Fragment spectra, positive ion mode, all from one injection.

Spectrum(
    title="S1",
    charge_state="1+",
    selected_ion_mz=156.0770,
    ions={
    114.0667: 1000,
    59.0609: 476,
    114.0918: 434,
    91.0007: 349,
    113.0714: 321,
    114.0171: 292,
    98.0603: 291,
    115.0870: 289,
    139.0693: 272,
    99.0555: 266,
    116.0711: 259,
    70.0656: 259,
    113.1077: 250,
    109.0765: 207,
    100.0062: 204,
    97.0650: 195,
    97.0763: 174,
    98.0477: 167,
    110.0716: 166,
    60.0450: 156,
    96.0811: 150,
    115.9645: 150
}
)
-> Ion formula C6H10N3O2+; adduct and structure open. Retention time: 6.1 min.
Peaks: 116.0711 C5H10NO2+ loss of CN2 | 114.0667 C4H8N3O+ loss of C2H2O | 113.0714 C5H9N2O+ loss of HNCO | 110.0716 C5H8N3+ loss of CH2O2 | 99.0555 C4H7N2O+ loss of C2H3NO | 98.0603 C5H8NO+ loss of CH2N2O | 97.0763 C5H9N2+ loss of CHNO2 | 70.0656 C4H8N+ loss of C2H2N2O2 | 60.0450 C2H6NO+ loss of C4H4N2O | 59.0609 C2H7N2+ loss of C4H3NO2

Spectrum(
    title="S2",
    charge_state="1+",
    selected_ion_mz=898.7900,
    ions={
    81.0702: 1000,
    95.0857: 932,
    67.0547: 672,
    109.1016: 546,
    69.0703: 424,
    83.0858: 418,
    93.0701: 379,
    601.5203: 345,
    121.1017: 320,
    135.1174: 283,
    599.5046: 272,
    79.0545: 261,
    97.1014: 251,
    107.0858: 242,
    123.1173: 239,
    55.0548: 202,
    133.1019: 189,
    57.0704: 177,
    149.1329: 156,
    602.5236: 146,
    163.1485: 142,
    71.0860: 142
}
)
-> triacylglycerol; TG 54:5; C57H100O6; [M+NH4]+. Sum composition; the individual chains are not resolved. Retention time: 6.1 min.
Peaks: 601.5203 C39H69O4+ | 599.5046 C39H67O4+ | 163.1485 C12H19+ | 149.1329 C11H17+ | 135.1174 C10H15+ | 133.1019 C10H13+ | 123.1173 C9H15+ | 121.1017 C9H13+ | 109.1016 C8H13+ | 107.0858 C8H11+ | 97.1014 C7H13+ | 95.0857 C7H11+ | 93.0701 C7H9+ | 83.0858 C6H11+ | 81.0702 C6H9+ | 79.0545 C6H7+ | 71.0860 C5H11+ | 69.0703 C5H9+ | 67.0547 C5H7+ | 57.0704 C4H9+ | 55.0548 C4H7+

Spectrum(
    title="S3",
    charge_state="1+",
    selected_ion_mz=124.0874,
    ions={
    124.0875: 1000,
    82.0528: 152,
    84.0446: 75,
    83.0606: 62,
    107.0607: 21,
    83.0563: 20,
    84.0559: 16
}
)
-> Ion formula C6H10N3+; adduct and structure open. Retention time: 5.9 min.
Peaks: 124.0875 C6H10N3+ precursor | 107.0607 C6H7N2+ loss of NH3 | 84.0559 C3H6N3+ loss of C3H4 | 83.0606 C4H7N2+ loss of C2H3N

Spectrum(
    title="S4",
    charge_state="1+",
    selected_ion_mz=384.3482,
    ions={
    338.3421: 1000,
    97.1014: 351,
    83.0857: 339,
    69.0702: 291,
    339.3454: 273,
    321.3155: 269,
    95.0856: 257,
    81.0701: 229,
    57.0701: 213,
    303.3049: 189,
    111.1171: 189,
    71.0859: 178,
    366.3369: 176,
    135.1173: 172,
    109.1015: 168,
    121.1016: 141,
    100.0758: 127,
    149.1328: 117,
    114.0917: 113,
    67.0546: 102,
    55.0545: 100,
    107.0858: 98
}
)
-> Likely formula C23H45NO3 ([M+H]+, ion C23H46NO3+). Retention time: 5.8 min.
Peaks: 366.3369 C23H44NO2+ loss of H2O | 338.3421 C22H44NO+ loss of CH2O2 | 321.3155 C22H41O+ loss of CH5NO2 | 303.3049 C22H39+ loss of CH7NO3 | 149.1328 C11H17+ | 135.1173 C10H15+ | 121.1016 C9H13+ | 114.0917 C6H12NO+ | 111.1171 C8H15+ | 109.1015 C8H13+ | 107.0858 C8H11+ | 100.0758 C5H10NO+ | 97.1014 C7H13+ | 95.0856 C7H11+ | 83.0857 C6H11+ | 81.0701 C6H9+ | 71.0859 C5H11+ | 69.0702 C5H9+ | 67.0546 C5H7+ | 57.0701 C4H9+ | 55.0545 C4H7+

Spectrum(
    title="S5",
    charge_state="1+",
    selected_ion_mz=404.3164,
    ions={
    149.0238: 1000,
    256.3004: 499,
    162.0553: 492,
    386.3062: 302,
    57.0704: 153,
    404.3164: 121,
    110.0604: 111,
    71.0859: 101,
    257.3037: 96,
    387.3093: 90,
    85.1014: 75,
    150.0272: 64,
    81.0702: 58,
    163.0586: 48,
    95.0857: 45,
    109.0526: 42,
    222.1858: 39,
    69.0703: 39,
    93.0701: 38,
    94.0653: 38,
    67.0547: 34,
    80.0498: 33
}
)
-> Ion formula C25H42NO3+; adduct and structure open. Retention time: 5.8 min.
Peaks: 404.3164 C25H42NO3+ precursor | 386.3062 C25H40NO2+ loss of H2O | 256.3004 C17H38N+ | 162.0553 C9H8NO2+ | 149.0238 C8H5O3+ | 110.0604 C6H8NO+ | 95.0857 C7H11+ | 85.1014 C6H13+ | 81.0702 C6H9+ | 71.0859 C5H11+ | 57.0704 C4H9+

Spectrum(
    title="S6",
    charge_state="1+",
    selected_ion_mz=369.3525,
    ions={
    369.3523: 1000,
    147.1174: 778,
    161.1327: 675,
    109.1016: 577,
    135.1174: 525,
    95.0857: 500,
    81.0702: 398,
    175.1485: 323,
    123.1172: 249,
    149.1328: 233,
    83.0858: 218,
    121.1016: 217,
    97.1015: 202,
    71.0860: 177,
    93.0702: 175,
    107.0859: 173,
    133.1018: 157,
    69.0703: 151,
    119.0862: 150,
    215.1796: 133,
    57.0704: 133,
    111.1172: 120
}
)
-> Ion formula C27H45+; adduct and structure open. Likely class: Steroids and steroid derivatives. Retention time: 6.2 min.
Peaks: 369.3523 C27H45+ precursor | 215.1796 C16H23+ | 175.1485 C13H19+ | 161.1327 C12H17+ | 149.1328 C11H17+ | 147.1174 C11H15+ | 135.1174 C10H15+ | 133.1018 C10H13+ | 123.1172 C9H15+ | 121.1016 C9H13+ | 119.0862 C9H11+ | 111.1172 C8H15+ | 109.1016 C8H13+ | 107.0859 C8H11+ | 97.1015 C7H13+ | 95.0857 C7H11+ | 93.0702 C7H9+ | 83.0858 C6H11+ | 81.0702 C6H9+ | 71.0860 C5H11+ | 69.0703 C5H9+ | 57.0704 C4H9+

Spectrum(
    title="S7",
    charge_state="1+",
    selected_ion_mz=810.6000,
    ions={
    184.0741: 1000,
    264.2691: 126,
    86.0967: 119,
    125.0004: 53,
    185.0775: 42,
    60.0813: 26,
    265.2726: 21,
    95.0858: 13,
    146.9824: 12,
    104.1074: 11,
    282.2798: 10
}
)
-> [M+H]+ of PC 38:4, C46H84NO8P (rule-based lipid annotation). Retention time: 5.9 min.
Peaks: 264.2691 C18H34N+ | 184.0741 C5H15NO4P+ | 125.0004 C2H6O4P+ | 86.0967 C5H12N+

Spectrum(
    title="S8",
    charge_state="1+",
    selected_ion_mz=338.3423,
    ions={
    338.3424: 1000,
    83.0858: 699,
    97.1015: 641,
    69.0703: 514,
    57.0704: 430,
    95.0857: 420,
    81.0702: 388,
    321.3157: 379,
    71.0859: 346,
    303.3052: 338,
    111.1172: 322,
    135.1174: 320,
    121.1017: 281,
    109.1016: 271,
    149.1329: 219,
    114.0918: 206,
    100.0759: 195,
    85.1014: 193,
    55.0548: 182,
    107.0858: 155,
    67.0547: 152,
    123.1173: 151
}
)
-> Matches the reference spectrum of FA 22:1 amide: C22H43NO, ion [M+H]+. Retention time: 6.1 min.
Peaks: 338.3424 C22H44NO+ precursor | 321.3157 C22H41O+ loss of NH3 | 303.3052 C22H39+ loss of H2O + NH3 | 149.1329 C11H17+ | 135.1174 C10H15+ | 123.1173 C9H15+ | 121.1017 C9H13+ | 114.0918 C6H12NO+ | 111.1172 C8H15+ | 109.1016 C8H13+ | 107.0858 C8H11+ | 100.0759 C5H10NO+ | 97.1015 C7H13+ | 95.0857 C7H11+ | 85.1014 C6H13+ | 83.0858 C6H11+ | 81.0702 C6H9+ | 71.0859 C5H11+ | 69.0703 C5H9+ | 67.0547 C5H7+ | 57.0704 C4H9+ | 55.0548 C4H7+

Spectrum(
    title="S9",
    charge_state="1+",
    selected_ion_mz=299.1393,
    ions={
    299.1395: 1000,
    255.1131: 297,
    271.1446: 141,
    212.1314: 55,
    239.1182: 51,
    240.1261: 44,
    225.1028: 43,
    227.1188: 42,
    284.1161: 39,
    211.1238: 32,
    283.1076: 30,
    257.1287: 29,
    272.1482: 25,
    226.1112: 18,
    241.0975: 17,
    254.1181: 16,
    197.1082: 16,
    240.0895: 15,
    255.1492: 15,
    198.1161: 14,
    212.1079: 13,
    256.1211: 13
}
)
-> Ion formula C17H19N2O3+; adduct and structure open. Retention time: 6.0 min.
Peaks: 299.1395 C17H19N2O3+ precursor | 284.1161 C16H16N2O3+• | 283.1076 C16H15N2O3+ loss of CH4 | 271.1446 C16H19N2O2+ loss of CO | 257.1287 C15H17N2O2+ loss of C2H2O | 255.1492 C16H19N2O+ loss of CO2 | 255.1131 C15H15N2O2+ loss of C2H4O | 254.1181 C16H16NO2+ loss of CH3NO | 241.0975 C14H13N2O2+ loss of C3H6O | 240.1261 C15H16N2O+• | 239.1182 C15H15N2O+ loss of C2H4O2 | 227.1188 C14H15N2O+ loss of C3H4O2 | 225.1028 C14H13N2O+ loss of C3H6O2 | 212.1314 C14H16N2+• | 212.1079 C14H14NO+ loss of C3H5NO2 | 211.1238 C14H15N2+ loss of C3H4O3 | 197.1082 C13H13N2+

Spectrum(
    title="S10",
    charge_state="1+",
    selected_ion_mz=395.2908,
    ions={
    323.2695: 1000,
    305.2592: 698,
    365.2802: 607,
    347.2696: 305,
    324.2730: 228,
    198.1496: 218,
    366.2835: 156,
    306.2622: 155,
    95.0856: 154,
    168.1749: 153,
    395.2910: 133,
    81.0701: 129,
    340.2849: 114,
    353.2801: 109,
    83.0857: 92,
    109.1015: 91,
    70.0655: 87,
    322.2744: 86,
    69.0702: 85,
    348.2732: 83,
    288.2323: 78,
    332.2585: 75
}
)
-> Best formula C22H38N2O4 as [M+H]+; not identified further. Retention time: 5.8 min.
Peaks: 395.2910 C22H39N2O4+ precursor | 365.2802 C21H37N2O3+ loss of CH2O | 353.2801 C20H37N2O3+ loss of C2H2O | 347.2696 C21H35N2O2+ loss of CH4O2 | 340.2849 C20H38NO3+ loss of C2HNO | 332.2585 C21H34NO2+ loss of CH5NO2 | 323.2695 C19H35N2O2+ loss of C3H4O2 | 322.2744 C20H36NO2+ loss of C2H3NO2 | 305.2592 C19H33N2O+ loss of C3H6O3 | 288.2323 C19H30NO+ | 198.1496 C11H20NO2+ | 168.1749 C11H22N+ | 109.1015 C8H13+ | 95.0856 C7H11+ | 83.0857 C6H11+ | 81.0701 C6H9+ | 70.0655 C4H8N+ | 69.0702 C5H9+

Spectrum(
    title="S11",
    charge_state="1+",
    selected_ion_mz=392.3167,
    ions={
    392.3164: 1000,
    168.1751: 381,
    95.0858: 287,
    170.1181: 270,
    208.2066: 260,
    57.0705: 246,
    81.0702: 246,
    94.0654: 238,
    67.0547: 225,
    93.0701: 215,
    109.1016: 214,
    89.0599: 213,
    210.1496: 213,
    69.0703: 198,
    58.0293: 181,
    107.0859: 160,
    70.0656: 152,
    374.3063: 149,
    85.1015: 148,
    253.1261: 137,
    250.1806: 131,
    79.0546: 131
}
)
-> Ion formula C24H42NO3+; adduct and structure open. Retention time: 5.9 min.
Peaks: 392.3164 C24H42NO3+ precursor | 374.3063 C24H40NO2+ loss of H2O | 250.1806 C15H24NO2+ | 210.1496 C12H20NO2+ | 208.2066 C14H26N+ | 170.1181 C9H16NO2+ | 168.1751 C11H22N+ | 109.1016 C8H13+ | 107.0859 C8H11+ | 95.0858 C7H11+ | 94.0654 C6H8N+ | 93.0701 C7H9+ | 85.1015 C6H13+ | 81.0702 C6H9+ | 79.0546 C6H7+ | 70.0656 C4H8N+ | 69.0703 C5H9+ | 67.0547 C5H7+ | 58.0293 C2H4NO+ | 57.0705 C4H9+

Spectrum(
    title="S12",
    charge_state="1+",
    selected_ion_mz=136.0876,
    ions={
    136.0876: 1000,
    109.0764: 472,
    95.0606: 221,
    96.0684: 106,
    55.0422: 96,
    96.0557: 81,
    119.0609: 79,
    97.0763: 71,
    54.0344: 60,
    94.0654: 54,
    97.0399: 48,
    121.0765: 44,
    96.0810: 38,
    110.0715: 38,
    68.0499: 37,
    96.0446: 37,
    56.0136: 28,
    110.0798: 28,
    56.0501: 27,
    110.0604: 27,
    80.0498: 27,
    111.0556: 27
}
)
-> Ion formula C7H10N3+; adduct and structure open. Retention time: 6.2 min.
Peaks: 136.0876 C7H10N3+ precursor | 119.0609 C7H7N2+ loss of NH3 | 110.0715 C5H8N3+ loss of C2H2 | 109.0764 C6H9N2+ loss of HCN | 97.0763 C5H9N2+ loss of C2HN | 96.0810 C6H10N+ loss of CN2 | 96.0557 C4H6N3+ loss of C3H4 | 95.0606 C5H7N2+ loss of C2H3N | 94.0654 C6H8N+ loss of CH2N2 | 80.0498 C5H6N+ loss of C2H4N2 | 68.0499 C4H6N+ loss of C3H4N2 | 56.0501 C3H6N+ loss of C4H4N2 | 54.0344 C3H4N+ loss of C4H6N2

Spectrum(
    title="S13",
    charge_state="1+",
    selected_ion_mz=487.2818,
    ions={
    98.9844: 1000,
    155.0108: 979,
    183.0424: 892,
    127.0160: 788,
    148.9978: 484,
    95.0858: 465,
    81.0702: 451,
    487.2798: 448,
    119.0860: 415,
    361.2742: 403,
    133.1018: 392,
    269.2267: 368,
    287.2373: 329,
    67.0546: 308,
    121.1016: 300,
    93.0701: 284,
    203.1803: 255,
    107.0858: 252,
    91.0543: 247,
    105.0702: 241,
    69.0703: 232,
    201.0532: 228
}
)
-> Likely formula C25H43O7P ([M+H]+, ion C25H44O7P+). Likely class: Glycerophospholipids. Retention time: 6.0 min.
Structure candidates for C25H43O7P [M+H]+, most likely first: CCCCCC=CCC=CCC=CCC=CCCCC(=O)OCC(O)COP(=O)(O)OCC (in silico) (17%) | CCCCCC=CCC=CCC=CCC=CCCCC(=O)OC(CO)COP(=O)(O)OCC (in silico) (4%) | none of these (79%)
Peaks: 487.2798 C25H44O7P+ precursor | 361.2742 C23H37O3+ | 287.2373 C20H31O+ | 269.2267 C20H29+ | 203.1803 C15H23+ | 201.0532 C5H14O6P+ | 183.0424 C5H12O5P+ | 155.0108 C3H8O5P+ | 133.1018 C10H13+ | 127.0160 C2H8O4P+ | 121.1016 C9H13+ | 119.0860 C9H11+ | 107.0858 C8H11+ | 105.0702 C8H9+ | 98.9844 H4O4P+ | 95.0858 C7H11+ | 93.0701 C7H9+ | 91.0543 C7H7+ | 81.0702 C6H9+ | 69.0703 C5H9+ | 67.0546 C5H7+

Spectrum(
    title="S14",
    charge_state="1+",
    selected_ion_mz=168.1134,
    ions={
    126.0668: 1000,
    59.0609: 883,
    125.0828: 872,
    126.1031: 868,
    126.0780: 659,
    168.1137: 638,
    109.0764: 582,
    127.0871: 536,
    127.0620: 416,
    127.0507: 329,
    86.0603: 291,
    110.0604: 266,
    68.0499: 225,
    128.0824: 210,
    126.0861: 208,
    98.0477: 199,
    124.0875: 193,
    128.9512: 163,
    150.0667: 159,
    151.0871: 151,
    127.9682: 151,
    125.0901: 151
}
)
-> Ion formula C8H14N3O+; adduct and structure open. Retention time: 6.2 min.
Peaks: 168.1137 C8H14N3O+ precursor | 151.0871 C8H11N2O+ loss of NH3 | 128.0824 C5H10N3O+ loss of C3H4 | 127.0871 C6H11N2O+ loss of C2H3N | 126.1031 C6H12N3+ loss of C2H2O | 126.0668 C5H8N3O+ loss of C3H6 | 124.0875 C6H10N3+ loss of C2H4O | 110.0604 C6H8NO+ loss of C2H6N2 | 109.0764 C6H9N2+ loss of C2H5NO | 86.0603 C4H8NO+ loss of C4H6N2 | 68.0499 C4H6N+ | 59.0609 C2H7N2+

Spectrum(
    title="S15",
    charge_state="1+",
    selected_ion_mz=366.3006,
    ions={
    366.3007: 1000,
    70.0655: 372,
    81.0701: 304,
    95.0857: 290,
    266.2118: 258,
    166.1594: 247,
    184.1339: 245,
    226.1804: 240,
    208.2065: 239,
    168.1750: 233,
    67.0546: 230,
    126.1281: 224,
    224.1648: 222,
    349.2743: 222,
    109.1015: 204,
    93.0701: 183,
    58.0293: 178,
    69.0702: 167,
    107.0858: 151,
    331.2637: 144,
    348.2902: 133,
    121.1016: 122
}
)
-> Ion formula C22H40NO3+; adduct and structure open. Retention time: 5.8 min.
Peaks: 366.3007 C22H40NO3+ precursor | 349.2743 C22H37O3+ loss of NH3 | 348.2902 C22H38NO2+ loss of H2O | 331.2637 C22H35O2+ loss of H2O + NH3 | 266.2118 C16H28NO2+ | 226.1804 C13H24NO2+ | 224.1648 C13H22NO2+ | 208.2065 C14H26N+ | 184.1339 C10H18NO2+ | 168.1750 C11H22N+ | 166.1594 C11H20N+ | 126.1281 C8H16N+ | 121.1016 C9H13+ | 109.1015 C8H13+ | 107.0858 C8H11+ | 95.0857 C7H11+ | 93.0701 C7H9+ | 81.0701 C6H9+ | 70.0655 C4H8N+ | 69.0702 C5H9+ | 67.0546 C5H7+ | 58.0293 C2H4NO+

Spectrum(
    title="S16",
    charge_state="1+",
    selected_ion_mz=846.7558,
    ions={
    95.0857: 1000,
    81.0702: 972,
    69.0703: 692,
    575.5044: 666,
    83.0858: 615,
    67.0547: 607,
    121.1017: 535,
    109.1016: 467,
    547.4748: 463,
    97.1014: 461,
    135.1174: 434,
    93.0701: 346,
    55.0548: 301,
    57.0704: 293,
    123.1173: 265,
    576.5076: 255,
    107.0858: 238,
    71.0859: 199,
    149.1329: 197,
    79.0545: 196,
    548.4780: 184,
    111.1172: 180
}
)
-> Lipid: TG 50:3 (C53H96O6, [M+NH4]+). Retention time: 6.1 min.
Peaks: 575.5044 C37H67O4+ | 547.4748 C35H63O4+ | 149.1329 C11H17+ | 135.1174 C10H15+ | 123.1173 C9H15+ | 121.1017 C9H13+ | 111.1172 C8H15+ | 109.1016 C8H13+ | 107.0858 C8H11+ | 97.1014 C7H13+ | 95.0857 C7H11+ | 93.0701 C7H9+ | 83.0858 C6H11+ | 81.0702 C6H9+ | 79.0545 C6H7+ | 71.0859 C5H11+ | 69.0703 C5H9+ | 67.0547 C5H7+ | 57.0704 C4H9+ | 55.0548 C4H7+

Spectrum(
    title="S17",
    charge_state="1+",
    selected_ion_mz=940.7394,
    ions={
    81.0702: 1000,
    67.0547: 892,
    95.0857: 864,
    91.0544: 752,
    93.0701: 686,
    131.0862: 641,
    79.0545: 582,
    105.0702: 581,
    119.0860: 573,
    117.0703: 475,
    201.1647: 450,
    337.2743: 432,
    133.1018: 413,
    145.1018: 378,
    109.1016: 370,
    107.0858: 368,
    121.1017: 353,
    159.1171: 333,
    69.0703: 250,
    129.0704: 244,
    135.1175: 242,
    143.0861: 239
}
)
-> Ion formula probably C61H98NO6+. Retention time: 6.1 min.
Peaks: 337.2743 C21H37O3+ | 201.1647 C15H21+ | 159.1171 C12H15+ | 145.1018 C11H13+ | 143.0861 C11H11+ | 135.1175 C10H15+ | 133.1018 C10H13+ | 131.0862 C10H11+ | 129.0704 C10H9+ | 121.1017 C9H13+ | 119.0860 C9H11+ | 117.0703 C9H9+ | 109.1016 C8H13+ | 107.0858 C8H11+ | 105.0702 C8H9+ | 95.0857 C7H11+ | 93.0701 C7H9+ | 91.0544 C7H7+ | 81.0702 C6H9+ | 79.0545 C6H7+ | 69.0703 C5H9+ | 67.0547 C5H7+

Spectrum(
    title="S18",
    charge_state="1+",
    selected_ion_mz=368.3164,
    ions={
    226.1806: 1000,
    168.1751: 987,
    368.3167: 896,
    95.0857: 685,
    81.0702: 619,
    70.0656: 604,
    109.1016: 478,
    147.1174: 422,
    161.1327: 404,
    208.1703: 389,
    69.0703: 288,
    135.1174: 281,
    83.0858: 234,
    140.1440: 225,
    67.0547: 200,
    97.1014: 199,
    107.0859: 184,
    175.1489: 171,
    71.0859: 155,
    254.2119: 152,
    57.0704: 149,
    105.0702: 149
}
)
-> Ion formula probably C22H42NO3+. Retention time: 6.0 min.
Peaks: 368.3167 C22H42NO3+ precursor | 254.2119 C15H28NO2+ | 226.1806 C13H24NO2+ | 208.1703 C13H22NO+ | 175.1489 C13H19+ | 168.1751 C11H22N+ | 161.1327 C12H17+ | 147.1174 C11H15+ | 140.1440 C9H18N+ | 135.1174 C10H15+ | 109.1016 C8H13+ | 107.0859 C8H11+ | 105.0702 C8H9+ | 97.1014 C7H13+ | 95.0857 C7H11+ | 83.0858 C6H11+ | 81.0702 C6H9+ | 71.0859 C5H11+ | 70.0656 C4H8N+ | 69.0703 C5H9+ | 67.0547 C5H7+ | 57.0704 C4H9+

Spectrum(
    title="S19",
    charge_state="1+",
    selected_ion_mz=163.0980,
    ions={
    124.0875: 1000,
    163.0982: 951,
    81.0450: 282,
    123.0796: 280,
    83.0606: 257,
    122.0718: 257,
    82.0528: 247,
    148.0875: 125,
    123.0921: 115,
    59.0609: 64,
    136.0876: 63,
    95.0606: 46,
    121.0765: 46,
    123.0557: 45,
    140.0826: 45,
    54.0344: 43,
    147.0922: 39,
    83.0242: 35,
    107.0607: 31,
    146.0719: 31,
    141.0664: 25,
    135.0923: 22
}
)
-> Ion formula C8H11N4+; adduct and structure open. Retention time: 6.1 min.
Peaks: 163.0982 C8H11N4+ precursor | 136.0876 C7H10N3+ loss of HCN | 124.0875 C6H10N3+ loss of C2HN | 123.0921 C7H11N2+ loss of CN2 | 123.0796 C6H9N3+• | 122.0718 C6H8N3+ loss of C2H3N | 121.0765 C7H9N2+ loss of CH2N2 | 95.0606 C5H7N2+ loss of C3H4N2 | 83.0606 C4H7N2+ loss of C4H4N2 | 81.0450 C4H5N2+ loss of C4H6N2 | 59.0609 C2H7N2+ | 54.0344 C3H4N+

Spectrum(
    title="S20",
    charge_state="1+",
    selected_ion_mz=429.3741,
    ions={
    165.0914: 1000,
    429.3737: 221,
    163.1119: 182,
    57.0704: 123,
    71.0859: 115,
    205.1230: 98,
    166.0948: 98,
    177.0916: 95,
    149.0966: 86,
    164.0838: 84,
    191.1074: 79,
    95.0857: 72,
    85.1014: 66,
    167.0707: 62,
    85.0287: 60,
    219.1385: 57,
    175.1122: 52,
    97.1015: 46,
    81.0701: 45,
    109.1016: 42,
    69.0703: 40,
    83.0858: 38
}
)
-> Ion formula C29H49O2+; adduct and structure open. Likely class: Prenol lipids. Retention time: 6.0 min.
Structure candidates for C29H48O2 [M+H]+, most likely first: Cc1c(C)c2c(c(C)c1O)CCC(C)(C=CCC(C)CCCC(C)CCCC(C)C)O2 (26%) | none of these (74%)
Peaks: 429.3737 C29H49O2+ precursor | 219.1385 C14H19O2+ | 205.1230 C13H17O2+ | 191.1074 C12H15O2+ | 177.0916 C11H13O2+ | 175.1122 C12H15O+ | 165.0914 C10H13O2+ | 163.1119 C11H15O+ | 149.0966 C10H13O+ | 109.1016 C8H13+ | 97.1015 C7H13+ | 95.0857 C7H11+ | 85.1014 C6H13+ | 85.0287 C4H5O2+ | 81.0701 C6H9+ | 71.0859 C5H11+ | 69.0703 C5H9+ | 57.0704 C4H9+

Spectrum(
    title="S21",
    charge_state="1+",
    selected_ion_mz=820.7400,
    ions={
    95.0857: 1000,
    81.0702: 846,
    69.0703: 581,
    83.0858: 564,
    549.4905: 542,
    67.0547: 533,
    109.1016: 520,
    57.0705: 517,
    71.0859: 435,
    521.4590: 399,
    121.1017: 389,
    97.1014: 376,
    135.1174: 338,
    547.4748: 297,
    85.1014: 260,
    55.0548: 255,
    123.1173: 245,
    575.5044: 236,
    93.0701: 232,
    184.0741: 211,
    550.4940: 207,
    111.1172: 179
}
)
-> [M+NH4]+ of TG 48:2, C51H94O6 (rule-based lipid annotation). Retention time: 6.1 min.
Peaks: 575.5044 C37H67O4+ | 549.4905 C35H65O4+ | 547.4748 C35H63O4+ | 521.4590 C33H61O4+ | 135.1174 C10H15+ | 123.1173 C9H15+ | 121.1017 C9H13+ | 111.1172 C8H15+ | 109.1016 C8H13+ | 97.1014 C7H13+ | 95.0857 C7H11+ | 93.0701 C7H9+ | 85.1014 C6H13+ | 83.0858 C6H11+ | 81.0702 C6H9+ | 71.0859 C5H11+ | 69.0703 C5H9+ | 67.0547 C5H7+ | 57.0705 C4H9+ | 55.0548 C4H7+

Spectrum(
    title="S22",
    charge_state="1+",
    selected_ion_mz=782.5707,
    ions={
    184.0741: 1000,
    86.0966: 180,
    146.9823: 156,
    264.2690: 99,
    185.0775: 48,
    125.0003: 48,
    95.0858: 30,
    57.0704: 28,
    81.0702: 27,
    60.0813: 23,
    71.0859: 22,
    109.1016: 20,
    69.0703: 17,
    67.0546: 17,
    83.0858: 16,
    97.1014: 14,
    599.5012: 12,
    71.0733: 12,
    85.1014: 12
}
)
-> Ion formula C42H82NNaO8P+; adduct and structure open. Likely class: Glycerophospholipids. Retention time: 6.2 min.
Peaks: 264.2690 C18H34N+ | 146.9823 C2H5NaO4P+ | 86.0966 C5H12N+

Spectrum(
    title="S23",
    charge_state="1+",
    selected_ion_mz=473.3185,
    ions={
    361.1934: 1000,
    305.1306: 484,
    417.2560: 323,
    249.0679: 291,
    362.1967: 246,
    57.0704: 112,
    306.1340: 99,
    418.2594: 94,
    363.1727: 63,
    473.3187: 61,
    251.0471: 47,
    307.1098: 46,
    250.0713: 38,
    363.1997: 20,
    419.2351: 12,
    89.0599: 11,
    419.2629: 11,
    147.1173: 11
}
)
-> Likely formula C29H45O3P ([M+H]+, ion C29H46O3P+). Likely class: Benzene and substituted derivatives. Retention time: 6.0 min.
Structure candidates for C29H45O3P [M+H]+, most likely first: CC(C)(C)c1ccc(OP(C)(=O)Oc2ccc(C(C)(C)C)cc2C(C)(C)C)c(C(C)(C)C)c1 (25%) | bis(2,4-ditert-butylphenyl) methyl phosphite, COP(Oc1ccc(C(C)(C)C)cc1C(C)(C)C)Oc1ccc(C(C)(C)C)cc1C(C)(C)C (14%) | Cc1cc(C(C)(C)C)c(OP(O)Oc2ccc(C(C)(C)C)cc2C(C)(C)C)c(C(C)(C)C)c1 (11%) | none of these (50%)
Peaks: 473.3187 C29H46O3P+ precursor | 417.2560 C25H38O3P+ loss of C4H8 | 361.1934 C21H30O3P+ | 305.1306 C17H22O3P+ | 249.0679 C13H14O3P+ | 57.0704 C4H9+

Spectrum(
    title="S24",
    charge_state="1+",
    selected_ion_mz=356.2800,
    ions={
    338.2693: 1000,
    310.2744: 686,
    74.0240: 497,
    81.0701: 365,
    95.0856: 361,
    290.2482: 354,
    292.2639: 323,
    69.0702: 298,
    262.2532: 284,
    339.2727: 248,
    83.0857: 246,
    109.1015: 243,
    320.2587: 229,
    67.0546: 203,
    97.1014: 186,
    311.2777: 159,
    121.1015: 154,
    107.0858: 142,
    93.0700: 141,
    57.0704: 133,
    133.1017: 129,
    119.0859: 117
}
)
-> Likely formula C20H37NO4 ([M+H]+, ion C20H38NO4+). Retention time: 5.8 min.
Peaks: 338.2693 C20H36NO3+ loss of H2O | 320.2587 C20H34NO2+ loss of 2 H2O | 310.2744 C19H36NO2+ loss of CH2O2 | 292.2639 C19H34NO+ loss of CH2O2 + H2O | 290.2482 C19H32NO+ loss of CH6O3 | 262.2532 C18H32N+ loss of C2H6O4 | 133.1017 C10H13+ | 121.1015 C9H13+ | 119.0859 C9H11+ | 109.1015 C8H13+ | 107.0858 C8H11+ | 97.1014 C7H13+ | 95.0856 C7H11+ | 93.0700 C7H9+ | 83.0857 C6H11+ | 81.0701 C6H9+ | 74.0240 C2H4NO2+ | 69.0702 C5H9+ | 67.0546 C5H7+ | 57.0704 C4H9+

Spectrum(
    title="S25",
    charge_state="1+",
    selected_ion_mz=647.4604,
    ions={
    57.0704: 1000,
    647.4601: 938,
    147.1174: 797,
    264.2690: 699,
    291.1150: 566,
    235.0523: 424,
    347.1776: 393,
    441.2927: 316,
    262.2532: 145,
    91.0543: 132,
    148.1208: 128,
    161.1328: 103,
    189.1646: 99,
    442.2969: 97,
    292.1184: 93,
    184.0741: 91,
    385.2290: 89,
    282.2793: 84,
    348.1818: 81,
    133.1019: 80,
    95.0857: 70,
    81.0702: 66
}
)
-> Likely formula C42H63O3P ([M+H]+, ion C42H64O3P+). Likely class: Benzene and substituted derivatives. Retention time: 6.0 min.
Peaks: 647.4601 C42H64O3P+ precursor | 347.1776 C20H28O3P+ | 291.1150 C16H20O3P+ | 235.0523 C12H12O3P+ | 189.1646 C14H21+ | 161.1328 C12H17+ | 147.1174 C11H15+ | 133.1019 C10H13+ | 95.0857 C7H11+ | 91.0543 C7H7+ | 81.0702 C6H9+ | 57.0704 C4H9+

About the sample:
Source: Mus musculus
MS platform: Q Exactive
Study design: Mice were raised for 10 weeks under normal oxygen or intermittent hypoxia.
Material: pulmonary artery
Data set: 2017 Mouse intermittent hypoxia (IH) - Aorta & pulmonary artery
